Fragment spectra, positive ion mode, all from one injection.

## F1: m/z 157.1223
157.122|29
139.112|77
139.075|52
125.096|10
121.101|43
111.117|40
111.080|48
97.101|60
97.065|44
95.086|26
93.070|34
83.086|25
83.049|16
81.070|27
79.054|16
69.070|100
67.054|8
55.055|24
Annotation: C9H17O2+; most likely C9H16O2 as [M+H]+. No structure assigned. Retention time: 1325 s.
Fragment ions: m/z 157.122 C9H17O2+ (precursor) | m/z 139.112 C9H15O+ (loss of H2O) | m/z 125.096 C8H13O+ (loss of CH4O) | m/z 121.101 C9H13+ (loss of 2 H2O) | m/z 111.117 C8H15+ (loss of CH2O2) | m/z 111.080 C7H11O+ (loss of C2H6O) | m/z 97.101 C7H13+ (loss of C2H4O2) | m/z 97.065 C6H9O+ (loss of C3H8O) | m/z 95.086 C7H11+ (loss of C2H6O2) | m/z 93.070 C7H9+ (loss of C2H8O2) | m/z 83.086 C6H11+ (loss of C3H6O2) | m/z 83.049 C5H7O+ (loss of C4H10O) | m/z 81.070 C6H9+ (loss of C3H8O2) | m/z 79.054 C6H7+ (loss of C3H10O2) | m/z 69.070 C5H9+ (loss of C4H8O2) | m/z 67.054 C5H7+ (loss of C4H10O2) | m/z 55.055 C4H7+
Ranked candidates for C9H16O2 [M+H]+: Hept-trans-2-en-1-yl acetate, CCCCC=CCOC(C)=O, p=3% | hex-2-en-1-yl propanoate, CCCC=CCOC(=O)CC, p=3% | Delta-nonalactone, CCCCC1CCCC(=O)O1, p=3% | Allyl hexanoate, C=CCOC(=O)CCCCC, p=3% | something else, p=88%

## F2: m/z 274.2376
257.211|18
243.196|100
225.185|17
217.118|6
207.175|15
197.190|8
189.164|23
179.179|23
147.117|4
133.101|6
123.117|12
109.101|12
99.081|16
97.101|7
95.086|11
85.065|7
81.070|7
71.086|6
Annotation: Ion formula C15H32NO3+; adduct and structure open. Likely class: Fatty Acyls. Retention time: 1328 s.
Fragment ions: m/z 257.211 C15H29O3+ (loss of NH3) | m/z 243.196 C14H27O3+ (loss of CH5N) | m/z 225.185 C14H25O2+ (loss of CH7NO) | m/z 207.175 C14H23O+ (loss of CH9NO2) | m/z 197.190 C13H25O+ (loss of C2H7NO2) | m/z 189.164 C14H21+ (loss of CH11NO3) | m/z 179.179 C13H23+ (loss of C2H9NO3) | m/z 133.101 C10H13+ | m/z 123.117 C9H15+ | m/z 109.101 C8H13+ | m/z 99.081 C6H11O+ | m/z 97.101 C7H13+ | m/z 95.086 C7H11+ | m/z 85.065 C5H9O+ | m/z 81.070 C6H9+ | m/z 71.086 C5H11+

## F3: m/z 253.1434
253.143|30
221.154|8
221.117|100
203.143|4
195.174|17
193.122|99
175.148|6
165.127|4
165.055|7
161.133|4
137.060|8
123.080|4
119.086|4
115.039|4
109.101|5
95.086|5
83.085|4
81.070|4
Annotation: C14H21O4+; most likely C14H20O4 as [M+H]+. No structure assigned. Retention time: 1330 s.
Fragment ions: m/z 253.143 C14H21O4+ (precursor) | m/z 221.117 C13H17O3+ (loss of CH4O) | m/z 193.122 C12H17O2+ (loss of C2H4O2) | m/z 175.148 C13H19+ (loss of CH2O4) | m/z 165.127 C11H17O+ (loss of C3H4O3) | m/z 165.055 C9H9O3+ (loss of C5H12O) | m/z 137.060 C8H9O2+ | m/z 123.080 C8H11O+ | m/z 115.039 C5H7O3+ | m/z 109.101 C8H13+ | m/z 95.086 C7H11+
Ranked candidates for C14H20O4 [M+H]+: COC(=O)CCC(=O)C1=C(C)C(=O)CCC1(C)C (in silico), p=9% | COC(=O)C1(C)CC2C(=O)CC1(C)C(=O)C2(C)C, p=7% | something else, p=84%

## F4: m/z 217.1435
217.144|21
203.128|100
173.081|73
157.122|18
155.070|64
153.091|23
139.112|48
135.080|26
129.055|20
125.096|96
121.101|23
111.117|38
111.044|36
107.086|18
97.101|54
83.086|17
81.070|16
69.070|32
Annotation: Ion formula C11H21O4+; adduct and structure open. Retention time: 1333 s.
Fragment ions: m/z 217.144 C11H21O4+ (precursor) | m/z 203.128 C10H19O4+ (loss of CH2) | m/z 173.081 C8H13O4+ (loss of C3H8) | m/z 157.122 C9H17O2+ (loss of C2H4O2) | m/z 155.070 C8H11O3+ (loss of C3H10O) | m/z 153.091 C9H13O2+ (loss of C2H8O2) | m/z 139.112 C9H15O+ (loss of C2H6O3) | m/z 135.080 C9H11O+ (loss of C2H10O3) | m/z 129.055 C6H9O3+ (loss of C5H12O) | m/z 125.096 C8H13O+ (loss of C3H8O3) | m/z 121.101 C9H13+ (loss of C2H8O4) | m/z 111.117 C8H15+ | m/z 111.044 C6H7O2+ | m/z 107.086 C8H11+ | m/z 97.101 C7H13+ | m/z 83.086 C6H11+ | m/z 81.070 C6H9+ | m/z 69.070 C5H9+

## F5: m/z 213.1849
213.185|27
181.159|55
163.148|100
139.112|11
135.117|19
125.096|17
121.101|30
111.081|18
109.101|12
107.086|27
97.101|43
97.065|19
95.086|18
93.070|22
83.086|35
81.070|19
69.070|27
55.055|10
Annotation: Ion formula C13H25O2+; adduct and structure open. Retention time: 1335 s.
Fragment ions: m/z 213.185 C13H25O2+ (precursor) | m/z 181.159 C12H21O+ (loss of CH4O) | m/z 163.148 C12H19+ (loss of CH6O2) | m/z 139.112 C9H15O+ (loss of C4H10O) | m/z 135.117 C10H15+ (loss of C3H10O2) | m/z 125.096 C8H13O+ (loss of C5H12O) | m/z 111.081 C7H11O+ | m/z 109.101 C8H13+ | m/z 107.086 C8H11+ | m/z 97.101 C7H13+ | m/z 97.065 C6H9O+ | m/z 95.086 C7H11+ | m/z 93.070 C7H9+ | m/z 83.086 C6H11+ | m/z 81.070 C6H9+ | m/z 69.070 C5H9+ | m/z 55.055 C4H7+

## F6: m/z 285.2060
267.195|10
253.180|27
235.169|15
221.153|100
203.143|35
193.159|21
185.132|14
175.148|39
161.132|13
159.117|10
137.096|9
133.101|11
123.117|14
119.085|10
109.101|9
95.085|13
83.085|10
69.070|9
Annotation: C16H29O4+; most likely C16H28O4 as [M+H]+. No structure assigned. Retention time: 1336 s.
Fragment ions: m/z 267.195 C16H27O3+ (loss of H2O) | m/z 253.180 C15H25O3+ (loss of CH4O) | m/z 235.169 C15H23O2+ (loss of CH6O2) | m/z 221.153 C14H21O2+ (loss of C2H8O2) | m/z 203.143 C14H19O+ (loss of C2H10O3) | m/z 193.159 C13H21O+ (loss of C3H8O3) | m/z 185.132 C14H17+ | m/z 175.148 C13H19+ | m/z 137.096 C9H13O+ | m/z 133.101 C10H13+ | m/z 123.117 C9H15+ | m/z 119.085 C9H11+ | m/z 109.101 C8H13+ | m/z 95.085 C7H11+ | m/z 83.085 C6H11+ | m/z 69.070 C5H9+

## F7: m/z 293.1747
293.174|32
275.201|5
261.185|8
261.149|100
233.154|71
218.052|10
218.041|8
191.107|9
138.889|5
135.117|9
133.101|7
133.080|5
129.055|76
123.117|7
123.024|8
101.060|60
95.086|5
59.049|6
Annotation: C17H25O4+; most likely C17H24O4 as [M+H]+. No structure assigned. Retention time: 1343 s.
Fragment ions: m/z 293.174 C17H25O4+ (precursor) | m/z 261.149 C16H21O3+ (loss of CH4O) | m/z 233.154 C15H21O2+ (loss of C2H4O2) | m/z 191.107 C12H15O2+ | m/z 135.117 C10H15+ | m/z 133.101 C10H13+ | m/z 129.055 C6H9O3+ | m/z 123.117 C9H15+ | m/z 101.060 C5H9O2+ | m/z 95.086 C7H11+ | m/z 59.049 C3H7O+
Ranked candidates for C17H24O4 [M+H]+: COC(=O)CCCC(=O)c1cc(C(C)C)c(OC)cc1C, p=11% | methyl 5-(4-ethoxy-2,3,6-trimethylphenyl)-5-oxopentanoate, CCOc1cc(C)c(C(=O)CCCC(=O)OC)c(C)c1C, p=6% | something else, p=83%

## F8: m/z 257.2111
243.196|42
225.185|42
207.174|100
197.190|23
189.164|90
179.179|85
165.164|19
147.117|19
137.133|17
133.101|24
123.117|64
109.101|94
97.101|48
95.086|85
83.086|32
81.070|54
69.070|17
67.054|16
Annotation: Ion formula C15H29O3+; adduct and structure open. Retention time: 1344 s.
Fragment ions: m/z 243.196 C14H27O3+ (loss of CH2) | m/z 225.185 C14H25O2+ (loss of CH4O) | m/z 207.174 C14H23O+ (loss of CH6O2) | m/z 197.190 C13H25O+ (loss of C2H4O2) | m/z 189.164 C14H21+ (loss of CH8O3) | m/z 179.179 C13H23+ (loss of C2H6O3) | m/z 165.164 C12H21+ (loss of C3H8O3) | m/z 137.133 C10H17+ | m/z 133.101 C10H13+ | m/z 123.117 C9H15+ | m/z 109.101 C8H13+ | m/z 97.101 C7H13+ | m/z 95.086 C7H11+ | m/z 83.086 C6H11+ | m/z 81.070 C6H9+ | m/z 69.070 C5H9+ | m/z 67.054 C5H7+

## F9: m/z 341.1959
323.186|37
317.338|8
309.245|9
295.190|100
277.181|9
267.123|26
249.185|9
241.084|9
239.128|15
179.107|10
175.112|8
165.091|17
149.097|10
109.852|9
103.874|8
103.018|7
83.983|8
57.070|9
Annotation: C18H29O6+; most likely C18H28O6 as [M+H]+. No structure assigned. Retention time: 1346 s.
Fragment ions: m/z 323.186 C18H27O5+ (loss of H2O) | m/z 295.190 C17H27O4+ (loss of CH2O2) | m/z 277.181 C17H25O3+ (loss of CH2O2 + H2O) | m/z 267.123 C14H19O5+ (loss of C4H10O) | m/z 249.185 C16H25O2+ (loss of C2H4O4) | m/z 239.128 C13H19O4+ | m/z 179.107 C11H15O2+ | m/z 175.112 C12H15O+ | m/z 165.091 C10H13O2+ | m/z 149.097 C10H13O+ | m/z 57.070 C4H9+

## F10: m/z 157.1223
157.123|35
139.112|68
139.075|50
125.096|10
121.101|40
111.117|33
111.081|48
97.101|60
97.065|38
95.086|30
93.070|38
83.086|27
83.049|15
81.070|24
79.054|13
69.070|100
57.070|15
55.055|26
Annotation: C9H17O2+; most likely C9H16O2 as [M+H]+. No structure assigned. Retention time: 1346 s.
Fragment ions: m/z 157.123 C9H17O2+ (precursor) | m/z 139.112 C9H15O+ (loss of H2O) | m/z 125.096 C8H13O+ (loss of CH4O) | m/z 121.101 C9H13+ (loss of 2 H2O) | m/z 111.117 C8H15+ (loss of CH2O2) | m/z 111.081 C7H11O+ (loss of C2H6O) | m/z 97.101 C7H13+ (loss of C2H4O2) | m/z 97.065 C6H9O+ (loss of C3H8O) | m/z 95.086 C7H11+ (loss of C2H6O2) | m/z 93.070 C7H9+ (loss of C2H8O2) | m/z 83.086 C6H11+ (loss of C3H6O2) | m/z 83.049 C5H7O+ (loss of C4H10O) | m/z 81.070 C6H9+ (loss of C3H8O2) | m/z 79.054 C6H7+ (loss of C3H10O2) | m/z 69.070 C5H9+ (loss of C4H8O2) | m/z 57.070 C4H9+ | m/z 55.055 C4H7+
Ranked candidates for C9H16O2 [M+H]+: Delta-nonalactone, CCCCC1CCCC(=O)O1, p=10% | Allyl hexanoate, C=CCOC(=O)CCCCC, p=8% | Hept-trans-2-en-1-yl acetate, CCCCC=CCOC(C)=O, p=6% | 8-ethyloxocan-2-one, CCC1CCCCCC(=O)O1, p=6% | -Nonanolactone, CCCCCC1CCC(=O)O1, p=5% | something else, p=65%

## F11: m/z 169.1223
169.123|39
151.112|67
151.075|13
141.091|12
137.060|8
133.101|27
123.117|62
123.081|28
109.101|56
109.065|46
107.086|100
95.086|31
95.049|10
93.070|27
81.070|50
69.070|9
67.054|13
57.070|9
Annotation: C10H17O2+; most likely C10H16O2 as [M+H]+. No structure assigned. Retention time: 1349 s.
Fragment ions: m/z 169.123 C10H17O2+ (precursor) | m/z 151.112 C10H15O+ (loss of H2O) | m/z 141.091 C8H13O2+ (loss of C2H4) | m/z 133.101 C10H13+ (loss of 2 H2O) | m/z 123.117 C9H15+ (loss of CH2O2) | m/z 123.081 C8H11O+ (loss of C2H6O) | m/z 109.101 C8H13+ (loss of C2H4O2) | m/z 109.065 C7H9O+ (loss of C3H8O) | m/z 107.086 C8H11+ (loss of C2H6O2) | m/z 95.086 C7H11+ (loss of C3H6O2) | m/z 95.049 C6H7O+ (loss of C4H10O) | m/z 93.070 C7H9+ (loss of C3H8O2) | m/z 81.070 C6H9+ (loss of C4H8O2) | m/z 69.070 C5H9+ | m/z 67.054 C5H7+ | m/z 57.070 C4H9+

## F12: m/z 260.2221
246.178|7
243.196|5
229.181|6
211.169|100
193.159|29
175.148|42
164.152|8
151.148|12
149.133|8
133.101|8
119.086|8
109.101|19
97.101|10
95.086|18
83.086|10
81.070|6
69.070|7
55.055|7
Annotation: Ion formula C14H30NO3+; adduct and structure open. Retention time: 1353 s.
Fragment ions: m/z 243.196 C14H27O3+ (loss of NH3) | m/z 229.181 C13H25O3+ (loss of CH5N) | m/z 211.169 C13H23O2+ (loss of CH7NO) | m/z 193.159 C13H21O+ (loss of CH9NO2) | m/z 175.148 C13H19+ (loss of CH11NO3) | m/z 151.148 C11H19+ | m/z 149.133 C11H17+ | m/z 133.101 C10H13+ | m/z 119.086 C9H11+ | m/z 109.101 C8H13+ | m/z 97.101 C7H13+ | m/z 95.086 C7H11+ | m/z 83.086 C6H11+ | m/z 81.070 C6H9+ | m/z 69.070 C5H9+ | m/z 55.055 C4H7+

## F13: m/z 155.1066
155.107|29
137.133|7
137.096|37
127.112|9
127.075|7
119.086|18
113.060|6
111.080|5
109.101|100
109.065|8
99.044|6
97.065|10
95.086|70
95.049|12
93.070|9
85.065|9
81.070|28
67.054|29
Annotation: C9H15O2+; most likely C9H14O2 as [M+H]+. No structure assigned. Retention time: 1354 s.
Fragment ions: m/z 155.107 C9H15O2+ (precursor) | m/z 137.096 C9H13O+ (loss of H2O) | m/z 127.112 C8H15O+ (loss of CO) | m/z 127.075 C7H11O2+ (loss of C2H4) | m/z 119.086 C9H11+ (loss of 2 H2O) | m/z 113.060 C6H9O2+ (loss of C3H6) | m/z 111.080 C7H11O+ (loss of C2H4O) | m/z 109.101 C8H13+ (loss of CH2O2) | m/z 109.065 C7H9O+ (loss of C2H6O) | m/z 99.044 C5H7O2+ (loss of C4H8) | m/z 97.065 C6H9O+ (loss of C3H6O) | m/z 95.086 C7H11+ (loss of C2H4O2) | m/z 95.049 C6H7O+ (loss of C3H8O) | m/z 93.070 C7H9+ (loss of C2H6O2) | m/z 85.065 C5H9O+ (loss of C4H6O) | m/z 81.070 C6H9+ (loss of C3H6O2) | m/z 67.054 C5H7+ (loss of C4H8O2)
Ranked candidates for C9H14O2 [M+H]+: 5-pent-1-enyloxolan-2-one, CCCC=CC1CCC(=O)O1, p=18% | something else, p=82%

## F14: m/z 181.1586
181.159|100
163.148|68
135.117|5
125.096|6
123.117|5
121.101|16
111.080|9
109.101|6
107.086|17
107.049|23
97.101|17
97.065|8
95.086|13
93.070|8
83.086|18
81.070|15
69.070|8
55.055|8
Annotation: Ion formula C12H21O+; adduct and structure open. Retention time: 1357 s.
Fragment ions: m/z 181.159 C12H21O+ (precursor) | m/z 163.148 C12H19+ (loss of H2O) | m/z 135.117 C10H15+ (loss of C2H6O) | m/z 125.096 C8H13O+ (loss of C4H8) | m/z 123.117 C9H15+ (loss of C3H6O) | m/z 121.101 C9H13+ (loss of C3H8O) | m/z 111.080 C7H11O+ (loss of C5H10) | m/z 109.101 C8H13+ (loss of C4H8O) | m/z 107.086 C8H11+ (loss of C4H10O) | m/z 97.101 C7H13+ (loss of C5H8O) | m/z 97.065 C6H9O+ (loss of C6H12) | m/z 95.086 C7H11+ (loss of C5H10O) | m/z 93.070 C7H9+ (loss of C5H12O) | m/z 83.086 C6H11+ (loss of C6H10O) | m/z 81.070 C6H9+ | m/z 69.070 C5H9+ | m/z 55.055 C4H7+

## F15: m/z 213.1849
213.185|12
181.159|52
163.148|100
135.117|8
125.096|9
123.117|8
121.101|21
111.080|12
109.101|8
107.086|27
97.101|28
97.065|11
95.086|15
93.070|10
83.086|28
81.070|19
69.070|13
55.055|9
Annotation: Ion formula C13H25O2+; adduct and structure open. Retention time: 1357 s.
Fragment ions: m/z 213.185 C13H25O2+ (precursor) | m/z 181.159 C12H21O+ (loss of CH4O) | m/z 163.148 C12H19+ (loss of CH6O2) | m/z 135.117 C10H15+ (loss of C3H10O2) | m/z 125.096 C8H13O+ (loss of C5H12O) | m/z 123.117 C9H15+ (loss of C4H10O2) | m/z 111.080 C7H11O+ | m/z 109.101 C8H13+ | m/z 107.086 C8H11+ | m/z 97.101 C7H13+ | m/z 97.065 C6H9O+ | m/z 95.086 C7H11+ | m/z 93.070 C7H9+ | m/z 83.086 C6H11+ | m/z 81.070 C6H9+ | m/z 69.070 C5H9+ | m/z 55.055 C4H7+
Ranked candidates for C13H26O3 [M+H-H2O]+: methyl 5-hydroxydodecanoate, CCCCCCCC(O)CCCC(=O)OC, p=7% | methyl 10-hydroxydodecanoate, CCC(O)CCCCCCCCC(=O)OC, p=5% | methyl 4-hydroxydodecanoate, CCCCCCCCC(O)CCC(=O)OC, p=3% | something else, p=85%

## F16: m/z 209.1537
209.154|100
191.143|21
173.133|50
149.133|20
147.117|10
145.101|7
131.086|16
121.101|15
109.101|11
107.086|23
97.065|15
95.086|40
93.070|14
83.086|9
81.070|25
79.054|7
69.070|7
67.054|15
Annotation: Ion formula C13H21O2+; adduct and structure open. Retention time: 1359 s.
Fragment ions: m/z 209.154 C13H21O2+ (precursor) | m/z 191.143 C13H19O+ (loss of H2O) | m/z 173.133 C13H17+ (loss of 2 H2O) | m/z 149.133 C11H17+ (loss of C2H4O2) | m/z 147.117 C11H15+ (loss of C2H6O2) | m/z 145.101 C11H13+ (loss of C2H8O2) | m/z 131.086 C10H11+ (loss of C3H10O2) | m/z 121.101 C9H13+ (loss of C4H8O2) | m/z 109.101 C8H13+ | m/z 107.086 C8H11+ | m/z 97.065 C6H9O+ | m/z 95.086 C7H11+ | m/z 93.070 C7H9+ | m/z 83.086 C6H11+ | m/z 81.070 C6H9+ | m/z 79.054 C6H7+ | m/z 69.070 C5H9+ | m/z 67.054 C5H7+

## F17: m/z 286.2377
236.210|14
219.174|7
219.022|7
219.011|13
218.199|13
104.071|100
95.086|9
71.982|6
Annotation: Ion formula C16H32NO3+; adduct and structure open. Retention time: 1359 s.
Fragment ions: m/z 219.174 C15H23O+ (loss of CH9NO2) | m/z 104.071 C4H10NO2+ | m/z 95.086 C7H11+

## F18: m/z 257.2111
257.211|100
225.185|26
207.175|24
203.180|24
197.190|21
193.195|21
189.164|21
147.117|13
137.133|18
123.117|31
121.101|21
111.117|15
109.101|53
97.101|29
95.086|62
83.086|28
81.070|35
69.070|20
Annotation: C15H29O3+; most likely C15H28O3 as [M+H]+. No structure assigned. Retention time: 1365 s.
Fragment ions: m/z 257.211 C15H29O3+ (precursor) | m/z 225.185 C14H25O2+ (loss of CH4O) | m/z 207.175 C14H23O+ (loss of CH6O2) | m/z 203.180 C15H23+ (loss of 3 H2O) | m/z 197.190 C13H25O+ (loss of C2H4O2) | m/z 193.195 C14H25+ (loss of CH2O2 + H2O) | m/z 189.164 C14H21+ (loss of CH8O3) | m/z 137.133 C10H17+ | m/z 123.117 C9H15+ | m/z 121.101 C9H13+ | m/z 111.117 C8H15+ | m/z 109.101 C8H13+ | m/z 97.101 C7H13+ | m/z 95.086 C7H11+ | m/z 83.086 C6H11+ | m/z 81.070 C6H9+ | m/z 69.070 C5H9+

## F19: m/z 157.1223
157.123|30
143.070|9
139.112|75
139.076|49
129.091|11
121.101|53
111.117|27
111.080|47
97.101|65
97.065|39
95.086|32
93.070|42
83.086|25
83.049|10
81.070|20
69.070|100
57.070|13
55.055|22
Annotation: C9H17O2+; most likely C9H16O2 as [M+H]+. No structure assigned. Retention time: 1368 s.
Fragment ions: m/z 157.123 C9H17O2+ (precursor) | m/z 139.112 C9H15O+ (loss of H2O) | m/z 129.091 C7H13O2+ (loss of C2H4) | m/z 121.101 C9H13+ (loss of 2 H2O) | m/z 111.117 C8H15+ (loss of CH2O2) | m/z 111.080 C7H11O+ (loss of C2H6O) | m/z 97.101 C7H13+ (loss of C2H4O2) | m/z 97.065 C6H9O+ (loss of C3H8O) | m/z 95.086 C7H11+ (loss of C2H6O2) | m/z 93.070 C7H9+ (loss of C2H8O2) | m/z 83.086 C6H11+ (loss of C3H6O2) | m/z 83.049 C5H7O+ (loss of C4H10O) | m/z 81.070 C6H9+ (loss of C3H8O2) | m/z 69.070 C5H9+ (loss of C4H8O2) | m/z 57.070 C4H9+ | m/z 55.055 C4H7+
Ranked candidates for C9H16O2 [M+H]+: Hept-trans-2-en-1-yl acetate, CCCCC=CCOC(C)=O, p=3% | hex-2-en-1-yl propanoate, CCCC=CCOC(=O)CC, p=3% | Delta-nonalactone, CCCCC1CCCC(=O)O1, p=3% | Allyl hexanoate, C=CCOC(=O)CCCCC, p=3% | something else, p=88%

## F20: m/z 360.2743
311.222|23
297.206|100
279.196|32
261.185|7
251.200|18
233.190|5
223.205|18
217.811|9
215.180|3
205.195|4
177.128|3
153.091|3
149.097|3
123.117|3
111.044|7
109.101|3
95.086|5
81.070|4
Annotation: C19H38NO5+; most likely C19H34O5 as [M+NH4]+. No structure assigned. Retention time: 1369 s.
Fragment ions: m/z 311.222 C18H31O4+ (loss of CH7NO) | m/z 297.206 C17H29O4+ (loss of C2H9NO) | m/z 279.196 C17H27O3+ (loss of C2H11NO2) | m/z 261.185 C17H25O2+ (loss of C2H13NO3) | m/z 251.200 C16H27O2+ | m/z 233.190 C16H25O+ | m/z 223.205 C15H27O+ | m/z 111.044 C6H7O2+ | m/z 95.086 C7H11+

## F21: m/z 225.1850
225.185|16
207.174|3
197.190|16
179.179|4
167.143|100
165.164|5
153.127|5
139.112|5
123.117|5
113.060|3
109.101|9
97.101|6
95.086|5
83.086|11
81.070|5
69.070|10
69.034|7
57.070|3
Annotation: Ion formula C14H25O2+; adduct and structure open. Retention time: 1370 s.
Fragment ions: m/z 225.185 C14H25O2+ (precursor) | m/z 197.190 C13H25O+ (loss of CO) | m/z 167.143 C11H19O+ (loss of C3H6O) | m/z 165.164 C12H21+ (loss of C2H4O2) | m/z 153.127 C10H17O+ (loss of C4H8O) | m/z 139.112 C9H15O+ (loss of C5H10O) | m/z 123.117 C9H15+ | m/z 109.101 C8H13+ | m/z 97.101 C7H13+ | m/z 95.086 C7H11+ | m/z 83.086 C6H11+ | m/z 81.070 C6H9+ | m/z 69.070 C5H9+ | m/z 69.034 C4H5O+

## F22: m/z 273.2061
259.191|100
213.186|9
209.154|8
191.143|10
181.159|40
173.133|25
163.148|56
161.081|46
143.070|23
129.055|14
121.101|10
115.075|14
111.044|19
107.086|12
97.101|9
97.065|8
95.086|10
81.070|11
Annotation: C15H29O4+; most likely C15H28O4 as [M+H]+. No structure assigned. Retention time: 1372 s.
Fragment ions: m/z 259.191 C14H27O4+ (loss of CH2) | m/z 213.186 C13H25O2+ (loss of C2H4O2) | m/z 209.154 C13H21O2+ (loss of C2H8O2) | m/z 191.143 C13H19O+ (loss of C2H10O3) | m/z 181.159 C12H21O+ (loss of C3H8O3) | m/z 173.133 C13H17+ | m/z 163.148 C12H19+ | m/z 161.081 C7H13O4+ | m/z 143.070 C7H11O3+ | m/z 129.055 C6H9O3+ | m/z 121.101 C9H13+ | m/z 115.075 C6H11O2+ | m/z 111.044 C6H7O2+ | m/z 107.086 C8H11+ | m/z 97.101 C7H13+ | m/z 97.065 C6H9O+ | m/z 95.086 C7H11+ | m/z 81.070 C6H9+

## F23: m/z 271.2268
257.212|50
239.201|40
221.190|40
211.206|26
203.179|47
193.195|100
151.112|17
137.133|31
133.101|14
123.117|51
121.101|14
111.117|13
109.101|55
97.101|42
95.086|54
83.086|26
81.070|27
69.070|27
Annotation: Ion formula C16H31O3+; adduct and structure open. Retention time: 1372 s.
Fragment ions: m/z 257.212 C15H29O3+ (loss of CH2) | m/z 239.201 C15H27O2+ (loss of CH4O) | m/z 221.190 C15H25O+ (loss of CH6O2) | m/z 211.206 C14H27O+ (loss of C2H4O2) | m/z 203.179 C15H23+ (loss of CH8O3) | m/z 193.195 C14H25+ (loss of C2H6O3) | m/z 137.133 C10H17+ | m/z 133.101 C10H13+ | m/z 123.117 C9H15+ | m/z 121.101 C9H13+ | m/z 111.117 C8H15+ | m/z 109.101 C8H13+ | m/z 97.101 C7H13+ | m/z 95.086 C7H11+ | m/z 83.086 C6H11+ | m/z 81.070 C6H9+ | m/z 69.070 C5H9+

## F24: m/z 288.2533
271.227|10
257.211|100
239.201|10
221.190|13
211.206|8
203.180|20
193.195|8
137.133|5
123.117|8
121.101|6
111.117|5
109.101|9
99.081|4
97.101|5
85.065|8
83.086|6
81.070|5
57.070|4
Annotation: Ion formula C16H34NO3+; adduct and structure open. Likely class: Fatty Acyls. Retention time: 1380 s.
Fragment ions: m/z 271.227 C16H31O3+ (loss of NH3) | m/z 257.211 C15H29O3+ (loss of CH5N) | m/z 239.201 C15H27O2+ (loss of CH7NO) | m/z 221.190 C15H25O+ (loss of CH9NO2) | m/z 211.206 C14H27O+ (loss of C2H7NO2) | m/z 203.180 C15H23+ (loss of CH11NO3) | m/z 193.195 C14H25+ (loss of C2H9NO3) | m/z 137.133 C10H17+ | m/z 123.117 C9H15+ | m/z 121.101 C9H13+ | m/z 111.117 C8H15+ | m/z 109.101 C8H13+ | m/z 99.081 C6H11O+ | m/z 97.101 C7H13+ | m/z 85.065 C5H9O+ | m/z 83.086 C6H11+ | m/z 81.070 C6H9+

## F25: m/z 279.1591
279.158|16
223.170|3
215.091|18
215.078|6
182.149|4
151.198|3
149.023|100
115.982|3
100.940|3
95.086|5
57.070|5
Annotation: C16H23O4+; most likely C16H22O4 as [M+H]+. No structure assigned. Retention time: 1385 s.
Fragment ions: m/z 279.158 C16H23O4+ (precursor) | m/z 149.023 C8H5O3+ | m/z 95.086 C7H11+ | m/z 57.070 C4H9+
Ranked candidates for C16H22O4 [M+H]+: Dibutyl phthalate, CCCCOC(=O)c1ccccc1C(=O)OCCCC, p=47% | Diisobutyl phthalate, CC(C)COC(=O)c1ccccc1C(=O)OCC(C)C, p=7% | Octyl hydrogen phthalate, CCCCCCCCOC(=O)c1ccccc1C(=O)O, p=4% | something else, p=42%

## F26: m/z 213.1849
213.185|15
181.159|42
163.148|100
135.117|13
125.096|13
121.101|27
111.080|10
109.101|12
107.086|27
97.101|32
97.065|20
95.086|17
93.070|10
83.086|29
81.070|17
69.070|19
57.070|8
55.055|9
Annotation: Ion formula C13H25O2+; adduct and structure open. Retention time: 1385 s.
Fragment ions: m/z 213.185 C13H25O2+ (precursor) | m/z 181.159 C12H21O+ (loss of CH4O) | m/z 163.148 C12H19+ (loss of CH6O2) | m/z 135.117 C10H15+ (loss of C3H10O2) | m/z 125.096 C8H13O+ (loss of C5H12O) | m/z 111.080 C7H11O+ | m/z 109.101 C8H13+ | m/z 107.086 C8H11+ | m/z 97.101 C7H13+ | m/z 97.065 C6H9O+ | m/z 95.086 C7H11+ | m/z 93.070 C7H9+ | m/z 83.086 C6H11+ | m/z 81.070 C6H9+ | m/z 69.070 C5H9+ | m/z 57.070 C4H9+ | m/z 55.055 C4H7+
Ranked candidates for C13H26O3 [M+H-H2O]+: methyl 5-hydroxydodecanoate, CCCCCCCC(O)CCCC(=O)OC, p=7% | methyl 10-hydroxydodecanoate, CCC(O)CCCCCCCCC(=O)OC, p=5% | methyl 4-hydroxydodecanoate, CCCCCCCCC(O)CCC(=O)OC, p=3% | something else, p=85%

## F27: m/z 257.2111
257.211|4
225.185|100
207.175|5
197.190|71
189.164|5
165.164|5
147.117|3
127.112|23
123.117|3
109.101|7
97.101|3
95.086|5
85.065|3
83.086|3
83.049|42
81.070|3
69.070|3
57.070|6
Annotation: Ion formula C15H29O3+; adduct and structure open. Retention time: 1386 s.
Fragment ions: m/z 257.211 C15H29O3+ (precursor) | m/z 225.185 C14H25O2+ (loss of CH4O) | m/z 207.175 C14H23O+ (loss of CH6O2) | m/z 197.190 C13H25O+ (loss of C2H4O2) | m/z 189.164 C14H21+ (loss of CH8O3) | m/z 165.164 C12H21+ (loss of C3H8O3) | m/z 127.112 C8H15O+ | m/z 109.101 C8H13+ | m/z 95.086 C7H11+ | m/z 83.049 C5H7O+ | m/z 57.070 C4H9+

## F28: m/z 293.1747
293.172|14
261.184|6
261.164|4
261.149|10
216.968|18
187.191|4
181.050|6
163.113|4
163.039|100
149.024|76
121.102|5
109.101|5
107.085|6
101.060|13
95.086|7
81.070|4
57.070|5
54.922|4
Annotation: C17H25O4+; most likely C17H24O4 as [M+H]+. No structure assigned. Likely class: Benzene and substituted derivatives. Retention time: 1386 s.
Fragment ions: m/z 293.172 C17H25O4+ (precursor) | m/z 261.149 C16H21O3+ (loss of CH4O) | m/z 181.050 C9H9O4+ | m/z 163.039 C9H7O3+ | m/z 149.024 C8H5O3+ | m/z 121.102 C9H13+ | m/z 109.101 C8H13+ | m/z 107.085 C8H11+ | m/z 101.060 C5H9O2+ | m/z 95.086 C7H11+ | m/z 81.070 C6H9+ | m/z 57.070 C4H9+
Ranked candidates for C17H24O4 [M+H]+: CCCCCCCCOC(=O)c1ccccc1C(=O)OC, p=30% | something else, p=70%

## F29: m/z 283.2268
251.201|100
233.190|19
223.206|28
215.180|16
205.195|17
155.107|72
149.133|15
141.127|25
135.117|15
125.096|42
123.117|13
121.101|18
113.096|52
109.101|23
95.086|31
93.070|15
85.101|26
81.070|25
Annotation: Ion formula C17H31O3+; adduct and structure open. Retention time: 1387 s.
Fragment ions: m/z 251.201 C16H27O2+ (loss of CH4O) | m/z 233.190 C16H25O+ (loss of CH6O2) | m/z 223.206 C15H27O+ (loss of C2H4O2) | m/z 215.180 C16H23+ (loss of CH8O3) | m/z 205.195 C15H25+ (loss of C2H6O3) | m/z 155.107 C9H15O2+ | m/z 149.133 C11H17+ | m/z 141.127 C9H17O+ | m/z 135.117 C10H15+ | m/z 125.096 C8H13O+ | m/z 123.117 C9H15+ | m/z 121.101 C9H13+ | m/z 113.096 C7H13O+ | m/z 109.101 C8H13+ | m/z 95.086 C7H11+ | m/z 93.070 C7H9+ | m/z 85.101 C6H13+ | m/z 81.070 C6H9+

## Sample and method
Source given for the study: environmental samples
Sample metadata: extract: PPL solid-phase extraction; method: laboratory 24; material: algae extract 5% in marine DOM
Title: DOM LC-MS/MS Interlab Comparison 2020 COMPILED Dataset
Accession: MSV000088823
